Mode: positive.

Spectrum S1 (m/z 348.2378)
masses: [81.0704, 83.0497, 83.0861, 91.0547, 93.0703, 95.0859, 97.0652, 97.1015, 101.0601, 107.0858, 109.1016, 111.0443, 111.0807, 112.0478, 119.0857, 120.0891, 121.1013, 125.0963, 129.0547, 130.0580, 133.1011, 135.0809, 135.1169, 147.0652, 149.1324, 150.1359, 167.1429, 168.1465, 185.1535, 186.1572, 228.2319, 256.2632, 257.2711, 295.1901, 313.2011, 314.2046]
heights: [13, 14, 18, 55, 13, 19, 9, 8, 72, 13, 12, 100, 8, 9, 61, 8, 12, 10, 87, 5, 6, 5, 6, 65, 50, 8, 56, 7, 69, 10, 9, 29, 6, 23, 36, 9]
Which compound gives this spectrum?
The ion is C17H34NO6+. Class: Fatty Acyls. (p = 1.00). Observed at 4.6 min.
Peak formulas, by exact mass: 313.2011 = C17H29O5+ loss of H2O + NH3; 295.1901 = C17H27O4+ loss of 2 H2O + NH3; 228.2319 = C14H30NO+ loss of C3H4O5; 185.1535 = C11H21O2+ loss of C6H13NO4; 167.1429 = C11H19O+ loss of C6H15NO5; 149.1324 = C11H17+ loss of C6H17NO6; 147.0652 = C6H11O4+; 135.1169 = C10H15+; 135.0809 = C9H11O+; 129.0547 = C6H9O3+; 125.0963 = C8H13O+; 121.1013 = C9H13+; 119.0857 = C9H11+; 111.0807 = C7H11O+; 111.0443 = C6H7O2+; 109.1016 = C8H13+; 107.0858 = C8H11+; 101.0601 = C5H9O2+; 97.1015 = C7H13+; 97.0652 = C6H9O+; 95.0859 = C7H11+; 93.0703 = C7H9+; 91.0547 = C7H7+; 83.0861 = C6H11+; 83.0497 = C5H7O+; 81.0704 = C6H9+

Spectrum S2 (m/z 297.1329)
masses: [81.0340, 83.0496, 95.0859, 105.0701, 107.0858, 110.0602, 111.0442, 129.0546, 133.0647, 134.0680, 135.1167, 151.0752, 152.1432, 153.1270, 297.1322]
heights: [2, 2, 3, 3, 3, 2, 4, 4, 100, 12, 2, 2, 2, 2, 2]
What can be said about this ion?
Likely formula C15H20O6 ([M+H]+, ion C15H21O6+). (p = 0.91). Observed at 4.7 min.
Peak formulas, by exact mass: 297.1322 = C15H21O6+ precursor; 133.0647 = C9H9O+ loss of C6H12O5

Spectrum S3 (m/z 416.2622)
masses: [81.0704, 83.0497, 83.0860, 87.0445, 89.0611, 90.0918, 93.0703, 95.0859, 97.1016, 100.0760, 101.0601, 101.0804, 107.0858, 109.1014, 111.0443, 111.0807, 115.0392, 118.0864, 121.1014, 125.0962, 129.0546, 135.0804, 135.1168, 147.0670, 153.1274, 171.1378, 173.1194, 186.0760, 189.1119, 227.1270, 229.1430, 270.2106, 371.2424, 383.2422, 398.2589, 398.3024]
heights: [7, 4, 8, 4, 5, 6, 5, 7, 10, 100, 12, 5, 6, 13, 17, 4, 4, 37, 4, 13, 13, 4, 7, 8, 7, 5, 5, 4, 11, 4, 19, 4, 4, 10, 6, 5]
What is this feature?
The ion is C21H38NO7+. (p = 0.91). Observed at 4.7 min.
Peak formulas, by exact mass: 371.2424 = C20H35O6+ loss of CH3NO; 229.1430 = C12H21O4+ loss of C9H17NO3; 189.1119 = C9H17O4+; 171.1378 = C10H19O2+; 153.1274 = C10H17O+; 135.1168 = C10H15+; 129.0546 = C6H9O3+; 125.0962 = C8H13O+; 118.0864 = C5H12NO2+; 115.0392 = C5H7O3+; 111.0807 = C7H11O+; 111.0443 = C6H7O2+; 109.1014 = C8H13+; 107.0858 = C8H11+; 101.0601 = C5H9O2+; 100.0760 = C5H10NO+; 97.1016 = C7H13+; 95.0859 = C7H11+; 93.0703 = C7H9+; 90.0918 = C4H12NO+; 87.0445 = C4H7O2+; 83.0860 = C6H11+; 81.0704 = C6H9+

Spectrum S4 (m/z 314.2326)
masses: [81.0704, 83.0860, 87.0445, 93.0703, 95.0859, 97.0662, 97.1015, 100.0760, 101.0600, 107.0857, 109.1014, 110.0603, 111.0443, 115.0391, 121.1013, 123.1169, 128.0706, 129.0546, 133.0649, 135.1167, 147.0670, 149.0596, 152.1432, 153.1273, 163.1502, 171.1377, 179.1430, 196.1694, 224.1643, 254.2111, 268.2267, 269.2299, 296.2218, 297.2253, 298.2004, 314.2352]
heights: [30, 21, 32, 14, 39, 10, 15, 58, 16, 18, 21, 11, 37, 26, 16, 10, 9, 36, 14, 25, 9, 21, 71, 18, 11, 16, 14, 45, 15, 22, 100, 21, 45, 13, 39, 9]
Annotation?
The ion is C17H32NO4+. (p = 0.99). Observed at 4.7 min.
Peak formulas, by exact mass: 314.2352 = C17H32NO4+ precursor; 298.2004 = C16H28NO4+ loss of CH4; 296.2218 = C17H30NO3+ loss of H2O; 268.2267 = C16H30NO2+ loss of CH2O2; 254.2111 = C15H28NO2+ loss of C2H4O2; 224.1643 = C13H22NO2+ loss of C4H10O2; 196.1694 = C12H22NO+ loss of C5H10O3; 179.1430 = C12H19O+ loss of C5H13NO3; 171.1377 = C10H19O2+ loss of C7H13NO2; 153.1273 = C10H17O+ loss of C7H15NO3; 152.1432 = C10H18N+ loss of C7H14O4; 149.0596 = C9H9O2+ loss of C8H23NO2; 135.1167 = C10H15+ loss of C7H17NO4; 133.0649 = C9H9O+ loss of C8H23NO3; 129.0546 = C6H9O3+ loss of C11H23NO; 128.0706 = C6H10NO2+ loss of C11H22O2; 123.1169 = C9H15+ loss of C8H17NO4; 121.1013 = C9H13+ loss of C8H19NO4; 115.0391 = C5H7O3+ loss of C12H25NO; 111.0443 = C6H7O2+; 110.0603 = C6H8NO+; 109.1014 = C8H13+; 107.0857 = C8H11+; 101.0600 = C5H9O2+; 100.0760 = C5H10NO+; 97.1015 = C7H13+; 95.0859 = C7H11+; 93.0703 = C7H9+; 87.0445 = C4H7O2+; 83.0860 = C6H11+; 81.0704 = C6H9+

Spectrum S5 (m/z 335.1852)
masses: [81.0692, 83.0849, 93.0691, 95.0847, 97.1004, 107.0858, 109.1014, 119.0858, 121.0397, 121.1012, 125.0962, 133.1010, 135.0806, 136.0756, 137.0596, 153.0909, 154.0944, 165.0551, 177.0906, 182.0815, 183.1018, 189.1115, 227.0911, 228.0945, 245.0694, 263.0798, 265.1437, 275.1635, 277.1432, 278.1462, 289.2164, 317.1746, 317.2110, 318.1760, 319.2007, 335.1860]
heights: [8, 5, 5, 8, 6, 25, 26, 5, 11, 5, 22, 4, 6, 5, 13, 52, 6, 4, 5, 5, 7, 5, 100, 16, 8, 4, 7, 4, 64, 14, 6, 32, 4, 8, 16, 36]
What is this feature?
The ion is C19H27O5+. (p = 0.99). Observed at 4.7 min.
Peak formulas, by exact mass: 335.1860 = C19H27O5+ precursor; 317.1746 = C19H25O4+ loss of H2O; 277.1432 = C16H21O4+ loss of C3H6O; 265.1437 = C15H21O4+ loss of C4H6O; 227.0911 = C11H15O5+ loss of C8H12; 189.1115 = C9H17O4+ loss of C10H10O; 183.1018 = C10H15O3+ loss of C9H12O2; 177.0906 = C11H13O2+ loss of C8H14O3; 153.0909 = C9H13O2+ loss of C10H14O3; 137.0596 = C8H9O2+ loss of C11H18O3; 135.0806 = C9H11O+; 125.0962 = C8H13O+; 121.1012 = C9H13+; 119.0858 = C9H11+; 109.1014 = C8H13+; 107.0858 = C8H11+; 97.1004 = C7H13+; 95.0847 = C7H11+; 93.0691 = C7H9+; 83.0849 = C6H11+; 81.0692 = C6H9+

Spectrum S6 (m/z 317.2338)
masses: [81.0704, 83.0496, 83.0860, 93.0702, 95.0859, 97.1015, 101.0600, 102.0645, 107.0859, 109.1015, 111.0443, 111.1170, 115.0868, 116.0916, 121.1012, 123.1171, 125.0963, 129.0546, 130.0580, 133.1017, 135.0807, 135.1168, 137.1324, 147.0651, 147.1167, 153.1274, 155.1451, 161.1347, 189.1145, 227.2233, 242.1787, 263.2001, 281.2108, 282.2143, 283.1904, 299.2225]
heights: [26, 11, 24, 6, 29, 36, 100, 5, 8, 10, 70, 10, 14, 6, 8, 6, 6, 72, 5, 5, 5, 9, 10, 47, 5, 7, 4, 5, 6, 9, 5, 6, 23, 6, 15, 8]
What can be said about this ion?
Likely formula C17H32O5 ([M+H]+, ion C17H33O5+). (p = 0.95). Observed at 4.7 min.
Peak formulas, by exact mass: 299.2225 = C17H31O4+ loss of H2O; 283.1904 = C16H27O4+ loss of CH6O; 281.2108 = C17H29O3+ loss of 2 H2O; 263.2001 = C17H27O2+ loss of 3 H2O; 153.1274 = C10H17O+ loss of C7H16O4; 147.1167 = C11H15+ loss of C6H18O5; 147.0651 = C6H11O4+ loss of C11H22O; 137.1324 = C10H17+ loss of C7H16O5; 135.1168 = C10H15+ loss of C7H18O5; 135.0807 = C9H11O+ loss of C8H22O4; 129.0546 = C6H9O3+ loss of C11H24O2; 125.0963 = C8H13O+ loss of C9H20O4; 123.1171 = C9H15+ loss of C8H18O5; 121.1012 = C9H13+ loss of C8H20O5; 111.1170 = C8H15+; 111.0443 = C6H7O2+; 109.1015 = C8H13+; 107.0859 = C8H11+; 101.0600 = C5H9O2+; 97.1015 = C7H13+; 95.0859 = C7H11+; 93.0702 = C7H9+; 83.0860 = C6H11+; 83.0496 = C5H7O+; 81.0704 = C6H9+

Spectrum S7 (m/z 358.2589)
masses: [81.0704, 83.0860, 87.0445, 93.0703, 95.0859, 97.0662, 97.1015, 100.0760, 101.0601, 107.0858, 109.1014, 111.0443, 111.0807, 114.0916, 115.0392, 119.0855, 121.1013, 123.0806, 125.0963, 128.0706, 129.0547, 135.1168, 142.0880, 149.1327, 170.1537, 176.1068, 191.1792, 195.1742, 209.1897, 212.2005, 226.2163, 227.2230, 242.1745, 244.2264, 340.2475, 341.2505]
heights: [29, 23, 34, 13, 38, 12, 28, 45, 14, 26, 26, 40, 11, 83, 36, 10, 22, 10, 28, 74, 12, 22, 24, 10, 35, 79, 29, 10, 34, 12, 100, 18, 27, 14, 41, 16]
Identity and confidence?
Likely formula C19H35NO5 ([M+H]+, ion C19H36NO5+). (p = 0.80). Observed at 4.7 min.
Peak formulas, by exact mass: 340.2475 = C19H34NO4+ loss of H2O; 244.2264 = C14H30NO2+ loss of C5H6O3; 242.1745 = C13H24NO3+ loss of C6H12O2; 226.2163 = C14H28NO+ loss of C5H8O4; 212.2005 = C13H26NO+ loss of C6H10O4; 209.1897 = C14H25O+ loss of C5H11NO4; 195.1742 = C13H23O+ loss of C6H13NO4; 191.1792 = C14H23+ loss of C5H13NO5; 176.1068 = C11H14NO+ loss of C8H22O4; 170.1537 = C10H20NO+ loss of C9H16O4; 149.1327 = C11H17+; 135.1168 = C10H15+; 129.0547 = C6H9O3+; 128.0706 = C6H10NO2+; 125.0963 = C8H13O+; 123.0806 = C8H11O+; 121.1013 = C9H13+; 119.0855 = C9H11+; 115.0392 = C5H7O3+; 114.0916 = C6H12NO+; 111.0807 = C7H11O+; 111.0443 = C6H7O2+; 109.1014 = C8H13+; 107.0858 = C8H11+; 101.0601 = C5H9O2+; 100.0760 = C5H10NO+; 97.1015 = C7H13+; 95.0859 = C7H11+; 93.0703 = C7H9+; 87.0445 = C4H7O2+; 83.0860 = C6H11+; 81.0704 = C6H9+

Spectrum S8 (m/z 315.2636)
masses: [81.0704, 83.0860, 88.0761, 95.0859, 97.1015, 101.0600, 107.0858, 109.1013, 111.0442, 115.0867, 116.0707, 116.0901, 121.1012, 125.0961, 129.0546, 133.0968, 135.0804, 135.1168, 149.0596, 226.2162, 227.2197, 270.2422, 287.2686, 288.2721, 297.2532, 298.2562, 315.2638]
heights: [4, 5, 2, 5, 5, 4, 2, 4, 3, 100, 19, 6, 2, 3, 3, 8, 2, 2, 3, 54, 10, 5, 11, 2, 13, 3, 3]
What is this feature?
Likely formula C17H34N2O3 ([M+H]+, ion C17H35N2O3+). (p = 0.89). Observed at 4.8 min.
Peak formulas, by exact mass: 315.2638 = C17H35N2O3+ precursor; 297.2532 = C17H33N2O2+ loss of H2O; 287.2686 = C16H35N2O2+ loss of CO; 270.2422 = C16H32NO2+ loss of CH3NO; 226.2162 = C14H28NO+ loss of C3H7NO2; 116.0707 = C5H10NO2+ loss of C12H25NO; 115.0867 = C5H11N2O+; 109.1013 = C8H13+; 101.0600 = C5H9O2+; 97.1015 = C7H13+; 95.0859 = C7H11+; 83.0860 = C6H11+; 81.0704 = C6H9+

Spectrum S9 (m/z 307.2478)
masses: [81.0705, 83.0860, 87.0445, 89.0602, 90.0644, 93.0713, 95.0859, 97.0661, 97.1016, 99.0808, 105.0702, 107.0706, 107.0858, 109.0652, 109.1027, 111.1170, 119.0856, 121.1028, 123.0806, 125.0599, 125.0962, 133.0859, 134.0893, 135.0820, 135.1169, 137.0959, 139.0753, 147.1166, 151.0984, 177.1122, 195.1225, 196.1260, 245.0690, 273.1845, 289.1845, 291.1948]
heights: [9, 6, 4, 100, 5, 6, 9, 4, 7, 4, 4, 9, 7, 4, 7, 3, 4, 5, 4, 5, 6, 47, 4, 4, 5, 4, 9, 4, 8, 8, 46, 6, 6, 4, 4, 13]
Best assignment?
Likely formula C16H34O5 ([M+H]+, ion C16H35O5+). Class: Organooxygen compounds. (p = 0.99). Observed at 4.8 min.
Candidates for C16H34O5 [M+H]+, with the chance of each: 0.34 CCCCCCCCOCCOCCOCCOCCO; 0.66 other
Peak formulas, by exact mass: 195.1225 = C8H19O5+ loss of C8H16; 177.1122 = C8H17O4+ loss of C8H18O; 139.0753 = C8H11O2+ loss of C8H24O3; 135.1169 = C10H15+ loss of C6H20O5; 125.0962 = C8H13O+ loss of C8H22O4; 125.0599 = C7H9O2+ loss of C9H26O3; 123.0806 = C8H11O+ loss of C8H24O4; 119.0856 = C9H11+ loss of C7H24O5; 107.0858 = C8H11+; 107.0706 = C4H11O3+; 99.0808 = C6H11O+; 97.1016 = C7H13+; 95.0859 = C7H11+; 89.0602 = C4H9O2+; 87.0445 = C4H7O2+; 83.0860 = C6H11+; 81.0705 = C6H9+

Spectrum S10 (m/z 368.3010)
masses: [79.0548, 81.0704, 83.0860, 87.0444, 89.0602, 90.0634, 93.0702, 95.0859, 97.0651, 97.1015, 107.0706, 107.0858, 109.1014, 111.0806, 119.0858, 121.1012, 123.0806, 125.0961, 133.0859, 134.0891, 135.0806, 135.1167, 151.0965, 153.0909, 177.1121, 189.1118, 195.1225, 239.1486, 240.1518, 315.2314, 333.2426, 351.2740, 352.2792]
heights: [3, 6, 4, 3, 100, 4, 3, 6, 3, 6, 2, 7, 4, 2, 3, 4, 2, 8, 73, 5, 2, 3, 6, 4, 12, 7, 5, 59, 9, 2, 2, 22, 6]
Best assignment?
Likely formula C18H38O6 ([M+NH4]+, ion C18H42NO6+). Class: Organooxygen compounds. (p = 0.99). Observed at 4.8 min.
Candidates for C18H38O6 [M+NH4]+, with the chance of each: 0.36 3,6,9,12,15-Pentaoxatricosan-1-ol, CCCCCCCCOCCOCCOCCOCCOCCO; 0.64 other
Peak formulas, by exact mass: 351.2740 = C18H39O6+ loss of NH3; 239.1486 = C10H23O6+ loss of C8H19N; 195.1225 = C8H19O5+ loss of C10H23NO; 189.1118 = C9H17O4+ loss of C9H25NO2; 177.1121 = C8H17O4+ loss of C10H25NO2; 151.0965 = C6H15O4+; 125.0961 = C8H13O+; 121.1012 = C9H13+; 109.1014 = C8H13+; 107.0858 = C8H11+; 97.1015 = C7H13+; 95.0859 = C7H11+; 89.0602 = C4H9O2+; 83.0860 = C6H11+; 81.0704 = C6H9+

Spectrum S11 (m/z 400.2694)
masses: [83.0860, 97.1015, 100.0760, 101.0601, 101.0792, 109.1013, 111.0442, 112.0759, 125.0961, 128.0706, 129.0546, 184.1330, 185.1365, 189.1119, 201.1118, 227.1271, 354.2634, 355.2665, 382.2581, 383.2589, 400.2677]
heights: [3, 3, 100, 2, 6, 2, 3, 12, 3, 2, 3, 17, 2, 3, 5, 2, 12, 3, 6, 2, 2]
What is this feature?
Likely formula C21H37NO6 ([M+H]+, ion C21H38NO6+). (p = 0.82). Observed at 4.8 min.
Peak formulas, by exact mass: 400.2677 = C21H38NO6+ precursor; 382.2581 = C21H36NO5+ loss of H2O; 354.2634 = C20H36NO4+ loss of CH2O2; 201.1118 = C10H17O4+ loss of C11H21NO2; 184.1330 = C10H18NO2+; 112.0759 = C6H10NO+; 100.0760 = C5H10NO+

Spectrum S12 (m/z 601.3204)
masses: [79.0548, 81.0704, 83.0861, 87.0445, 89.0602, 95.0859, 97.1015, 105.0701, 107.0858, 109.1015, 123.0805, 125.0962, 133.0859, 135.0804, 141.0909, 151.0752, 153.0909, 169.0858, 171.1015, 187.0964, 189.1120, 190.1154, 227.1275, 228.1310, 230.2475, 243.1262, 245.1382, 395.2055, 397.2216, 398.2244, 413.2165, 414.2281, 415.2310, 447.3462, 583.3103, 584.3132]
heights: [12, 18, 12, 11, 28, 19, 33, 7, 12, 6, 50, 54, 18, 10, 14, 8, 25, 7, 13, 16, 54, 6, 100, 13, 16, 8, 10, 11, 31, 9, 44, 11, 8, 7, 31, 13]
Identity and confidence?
Likely formula C30H48O12 ([M+H]+, ion C30H49O12+). (p = 0.92). Observed at 4.8 min.
Peak formulas, by exact mass: 583.3103 = C30H47O11+ loss of H2O; 413.2165 = C21H33O8+ loss of C9H16O4; 397.2216 = C21H33O7+; 395.2055 = C21H31O7+; 245.1382 = C12H21O5+; 227.1275 = C12H19O4+; 189.1120 = C9H17O4+; 187.0964 = C9H15O4+; 171.1015 = C9H15O3+; 169.0858 = C9H13O3+; 153.0909 = C9H13O2+; 151.0752 = C9H11O2+; 141.0909 = C8H13O2+; 135.0804 = C9H11O+; 125.0962 = C8H13O+; 123.0805 = C8H11O+; 109.1015 = C8H13+; 107.0858 = C8H11+; 105.0701 = C8H9+; 97.1015 = C7H13+; 95.0859 = C7H11+; 89.0602 = C4H9O2+; 87.0445 = C4H7O2+; 83.0861 = C6H11+; 81.0704 = C6H9+; 79.0548 = C6H7+

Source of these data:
Source given for the study: environmental samples
Acquired on: Q Exactive
Preparation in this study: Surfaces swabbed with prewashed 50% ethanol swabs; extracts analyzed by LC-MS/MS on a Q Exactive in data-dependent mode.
Setting: roommates apartment
Extract: 50% ethanol swab
Material: surface swab
Data set: MS Human Habitat Group 4
MassIVE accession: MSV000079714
